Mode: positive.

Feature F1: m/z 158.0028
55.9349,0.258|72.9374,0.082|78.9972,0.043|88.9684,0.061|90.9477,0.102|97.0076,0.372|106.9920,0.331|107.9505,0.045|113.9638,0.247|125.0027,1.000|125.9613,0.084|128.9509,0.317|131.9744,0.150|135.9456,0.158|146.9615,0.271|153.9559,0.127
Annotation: Unknown. RT 47 s.

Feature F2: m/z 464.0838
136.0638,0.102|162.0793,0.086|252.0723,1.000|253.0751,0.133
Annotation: [M+H]+, C14H18N5O11P, O=C(O)CC(Nc1ncnc2c1ncn2C1OC(COP(=O)(O)O)C(O)C1O)C(=O)O, 2-[[9-[(2S,3S,4R,5R)-3,4-dihydroxy-5-(phosphonooxymethyl)oxolan-2-yl]purin-6-yl]amino]butanedioic acid [level 2]. Compound class: Nucleosides, nucleotides, and analogues / Purine nucleotides. RT 48 s.

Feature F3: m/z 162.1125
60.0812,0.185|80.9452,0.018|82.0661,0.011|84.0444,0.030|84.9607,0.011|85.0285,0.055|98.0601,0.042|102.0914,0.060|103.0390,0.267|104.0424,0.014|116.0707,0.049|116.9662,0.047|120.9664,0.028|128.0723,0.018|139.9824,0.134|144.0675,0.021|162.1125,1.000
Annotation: Ion formula C7H16NO3+; adduct and structure open. Estimated probability 1.00. RT 50 s.
Assigned peaks: m/z 162.1125 precursor; m/z 116.0707 C5H10NO2+ (C2H6O lost); m/z 103.0390 C4H7O3+ (C3H9N lost); m/z 102.0914 C5H12NO+ (C2H4O2 lost); m/z 98.0601 C5H8NO+ (C2H8O2 lost); m/z 85.0285 C4H5O2+ (C3H11NO lost); m/z 84.0444 C4H6NO+ (C3H10O2 lost); m/z 82.0661 C5H8N+ (C2H8O3 lost); m/z 60.0812 C3H10N+ (C4H6O3 lost)

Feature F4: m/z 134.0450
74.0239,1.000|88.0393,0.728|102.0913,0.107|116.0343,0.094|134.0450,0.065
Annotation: [M+H]+ of C4H7NO4: Aspartic acid, NC(CC(=O)O)C(=O)O. Class: Carboxylic acids and derivatives. Estimated probability 0.96. RT 51 s.
Possible structures for C4H7NO4 [M+H]+ (probability): Aspartic acid, NC(CC(=O)O)C(=O)O: 0.96; other: 0.04
Assigned peaks: m/z 134.0450 precursor; m/z 116.0343 C4H6NO3+ (H2O lost); m/z 88.0393 C3H6NO2+ (CH2O2 lost); m/z 74.0239 C2H4NO2+ (C2H4O2 lost)

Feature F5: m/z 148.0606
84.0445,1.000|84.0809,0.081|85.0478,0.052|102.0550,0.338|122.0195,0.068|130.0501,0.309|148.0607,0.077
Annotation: [M+H]+ of glutamic acid (C5H9NO4); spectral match. C(CC(=O)O)C(N)C(=O)O. Belongs to Organic acids and derivatives / Carboxylic acids and derivatives. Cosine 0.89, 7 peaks. RT 57 s.
Assigned peaks: m/z 148.0607 precursor; m/z 130.0501 C5H8NO3+ (H2O lost); m/z 102.0550 C4H8NO2+ (CH2O2 lost); m/z 84.0445 C4H6NO+ (CH2O2 + H2O lost)

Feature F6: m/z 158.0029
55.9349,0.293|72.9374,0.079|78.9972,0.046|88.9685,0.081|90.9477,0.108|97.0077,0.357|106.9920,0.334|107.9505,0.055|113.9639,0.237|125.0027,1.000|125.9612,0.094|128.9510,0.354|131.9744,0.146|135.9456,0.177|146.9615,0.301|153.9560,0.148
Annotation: Unassigned. RT 60 s.

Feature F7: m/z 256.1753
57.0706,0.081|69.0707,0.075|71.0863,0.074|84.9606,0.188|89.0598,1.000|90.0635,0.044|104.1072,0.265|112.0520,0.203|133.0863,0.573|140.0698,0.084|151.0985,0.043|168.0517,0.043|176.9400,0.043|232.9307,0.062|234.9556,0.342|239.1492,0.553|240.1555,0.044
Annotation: Ion formula C10H26NO6+; adduct and structure open. Class: Organooxygen compounds. Estimated probability 1.00. RT 64 s.
Assigned peaks: m/z 239.1492 C10H23O6+ (NH3 lost); m/z 133.0863 C6H13O3+ (C4H13NO3 lost); m/z 89.0598 C4H9O2+ (C6H17NO4 lost); m/z 71.0863 C5H11+ (C5H15NO6 lost); m/z 69.0707 C5H9+ (C5H17NO6 lost); m/z 57.0706 C4H9+ (C6H17NO6 lost)

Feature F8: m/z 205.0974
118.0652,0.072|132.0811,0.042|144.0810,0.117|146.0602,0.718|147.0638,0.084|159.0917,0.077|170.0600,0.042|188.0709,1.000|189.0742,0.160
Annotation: Putatively Tryptophan (C11H12N2O2, [M+H]+): c1cccc2[nH]cc(CC(N)C(=O)O)c12 Ambiguous: O=C(O)CNCc1c[nH]c2ccccc12 fits too. Class: Indoles and derivatives. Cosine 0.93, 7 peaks. RT 65 s.
Assigned peaks: m/z 188.0709 C11H10NO2+ (NH3 lost); m/z 170.0600 C11H8NO+ (H2O + NH3 lost); m/z 159.0917 C10H11N2+ (CH2O2 lost); m/z 146.0602 C9H8NO+ (C2H5NO lost); m/z 144.0810 C10H10N+ (CH3NO2 lost); m/z 132.0811 C9H10N+ (C2H3NO2 lost); m/z 118.0652 C8H8N+ (C3H5NO2 lost)

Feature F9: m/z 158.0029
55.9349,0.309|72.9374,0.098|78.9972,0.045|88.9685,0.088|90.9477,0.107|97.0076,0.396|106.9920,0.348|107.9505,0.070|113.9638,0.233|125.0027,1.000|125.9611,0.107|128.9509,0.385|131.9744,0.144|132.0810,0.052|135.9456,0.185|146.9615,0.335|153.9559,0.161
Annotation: No confident match or formula. RT 71 s.

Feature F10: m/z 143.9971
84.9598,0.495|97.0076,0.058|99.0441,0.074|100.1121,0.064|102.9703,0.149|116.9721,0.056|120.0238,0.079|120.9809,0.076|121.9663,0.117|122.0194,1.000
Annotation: No confident match or formula. RT 73 s.

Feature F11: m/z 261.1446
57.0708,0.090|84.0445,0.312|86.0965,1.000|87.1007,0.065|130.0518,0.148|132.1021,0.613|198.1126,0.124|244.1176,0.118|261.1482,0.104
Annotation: [M+H]+ of gamma-Glutamylleucine (C11H20N2O5); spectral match. CC(C)CC(N=C(O)CCC(N)C(=O)O)C(=O)O Stereochemistry is not determined. Class: Organic acids and derivatives > Carboxylic acids and derivatives. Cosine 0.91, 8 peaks. RT 77 s.
Assigned peaks: m/z 244.1176 C11H18NO5+ (NH3 lost); m/z 198.1126 C10H16NO3+ (CH5NO2 lost); m/z 132.1021 C6H14NO2+ (C5H7NO3 lost); m/z 130.0518 C8H6N2+•; m/z 86.0965 C5H12N+ (C6H9NO5 lost); m/z 84.0445 C4H6NO+ (C7H15NO4 lost)

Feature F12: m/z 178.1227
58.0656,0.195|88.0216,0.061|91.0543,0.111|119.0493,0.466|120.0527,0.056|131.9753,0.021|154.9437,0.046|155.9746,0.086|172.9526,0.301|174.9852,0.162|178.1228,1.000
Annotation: Ion formula C11H16NO+; adduct and structure open. Class: Benzene and substituted derivatives. Estimated probability 0.99. RT 79 s.
Possible structures for C11H16NO [M]+ (probability): (2-formylphenyl)methyl-trimethylazanium, C[N+](C)(C)Cc1ccccc1C=O: 0.28; (3-formylphenyl)methyl-trimethylazanium, C[N+](C)(C)Cc1cccc(C=O)c1: 0.22; trimethyl(phenacyl)azanium, C[N+](C)(C)CC(=O)c1ccccc1: 0.10; other: 0.40
Assigned peaks: m/z 178.1228 precursor; m/z 119.0493 C8H7O+ (C3H9N lost); m/z 91.0543 C7H7+ (C4H9NO lost); m/z 58.0656 C3H8N+ (C8H8O lost)

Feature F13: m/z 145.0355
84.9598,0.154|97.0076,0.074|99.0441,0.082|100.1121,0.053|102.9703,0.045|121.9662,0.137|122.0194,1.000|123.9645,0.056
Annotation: No confident match or formula. RT 82 s.

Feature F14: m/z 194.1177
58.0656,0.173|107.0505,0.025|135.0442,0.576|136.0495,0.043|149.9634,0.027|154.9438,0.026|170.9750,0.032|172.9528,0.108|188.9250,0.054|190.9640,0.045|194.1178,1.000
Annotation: Ion formula C11H16NO2+; adduct and structure open. Estimated probability 0.99. RT 86 s.
Possible structures for C11H16NO2 [M]+ (probability): (4-carboxyphenyl)methyl-trimethylazanium, C[N+](C)(C)Cc1ccc(C(=O)O)cc1: 0.15; C[N+](C)(C)CC(=O)c1ccc(O)cc1 (in silico): 0.07; other: 0.78
Assigned peaks: m/z 194.1178 precursor; m/z 135.0442 C8H7O2+ (C3H9N lost); m/z 58.0656 C3H8N+ (C8H8O2 lost)

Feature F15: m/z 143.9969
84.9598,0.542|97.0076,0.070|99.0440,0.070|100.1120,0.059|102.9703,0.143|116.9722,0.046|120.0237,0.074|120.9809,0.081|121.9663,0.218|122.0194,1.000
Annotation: No confident match or formula. RT 94 s.

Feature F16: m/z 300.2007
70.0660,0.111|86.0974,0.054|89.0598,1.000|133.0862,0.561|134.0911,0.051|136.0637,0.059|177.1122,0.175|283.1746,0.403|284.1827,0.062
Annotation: [M+NH4]+ of C12H26O7: Hexaethylene glycol, OCCOCCOCCOCCOCCOCCO. Class: Organooxygen compounds. Estimated probability 0.93. RT 98 s.
Possible structures for C12H26O7 [M+NH4]+ (probability): Hexaethylene glycol, OCCOCCOCCOCCOCCOCCO: 0.93; other: 0.07
Assigned peaks: m/z 283.1746 C12H27O7+ (NH3 lost); m/z 133.0862 C6H13O3+ (piece *CCOCCOCCO); m/z 89.0598 C4H9O2+ (piece *CCOCCO)

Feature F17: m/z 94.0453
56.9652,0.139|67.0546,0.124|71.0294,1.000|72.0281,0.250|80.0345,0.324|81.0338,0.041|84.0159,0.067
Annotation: No annotation. RT 101 s.

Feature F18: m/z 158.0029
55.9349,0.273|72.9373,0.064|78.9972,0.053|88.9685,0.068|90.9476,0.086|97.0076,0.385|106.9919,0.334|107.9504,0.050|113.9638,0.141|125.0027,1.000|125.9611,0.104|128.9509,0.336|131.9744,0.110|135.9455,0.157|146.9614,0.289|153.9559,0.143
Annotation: No annotation. RT 103 s.

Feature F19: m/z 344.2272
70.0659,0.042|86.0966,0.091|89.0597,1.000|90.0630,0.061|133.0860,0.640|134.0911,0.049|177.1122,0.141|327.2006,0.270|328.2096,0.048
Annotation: [M+NH4]+ of C14H30O8: heptaethylene glycol, OCCOCCOCCOCCOCCOCCOCCO. Class: Organooxygen compounds. Estimated probability 0.96. RT 110 s.
Possible structures for C14H30O8 [M+NH4]+ (probability): heptaethylene glycol, OCCOCCOCCOCCOCCOCCOCCO: 0.96; other: 0.04
Assigned peaks: m/z 327.2006 C14H31O8+ (NH3 lost); m/z 177.1122 C8H17O4+ (piece *CCOCCOCCOCCO); m/z 133.0860 C6H13O3+ (piece *CCOCCOCCO); m/z 89.0597 C4H9O2+ (piece *CCOCCO)

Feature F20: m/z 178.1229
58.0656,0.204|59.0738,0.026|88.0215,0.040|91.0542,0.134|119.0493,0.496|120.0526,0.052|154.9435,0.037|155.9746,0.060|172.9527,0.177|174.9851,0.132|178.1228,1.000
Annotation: Ion formula C11H16NO+; adduct and structure open. Class: Benzene and substituted derivatives. Estimated probability 0.99. RT 113 s.
Possible structures for C11H16NO [M]+ (probability): (2-formylphenyl)methyl-trimethylazanium, C[N+](C)(C)Cc1ccccc1C=O: 0.28; (3-formylphenyl)methyl-trimethylazanium, C[N+](C)(C)Cc1cccc(C=O)c1: 0.22; trimethyl(phenacyl)azanium, C[N+](C)(C)CC(=O)c1ccccc1: 0.10; other: 0.40
Assigned peaks: m/z 178.1228 precursor; m/z 119.0493 C8H7O+ (C3H9N lost); m/z 91.0542 C7H7+ (C4H9NO lost); m/z 58.0656 C3H8N+ (C8H8O lost)

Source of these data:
Organism: Mus musculus
Mass spectrometer: Q-Exactive
Preparation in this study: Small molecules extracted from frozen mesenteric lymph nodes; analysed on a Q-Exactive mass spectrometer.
Time: 4 weeks
Material: mesenteric lymph node
Medium: high-fat diet
Treatment: IHH exposure in chamber
Genotype: LDLR knockout
Latitude and longitude as deposited: 32.84 N, 117.26 W
Title: Mouse Mesenteric Lymph Node Metabolites
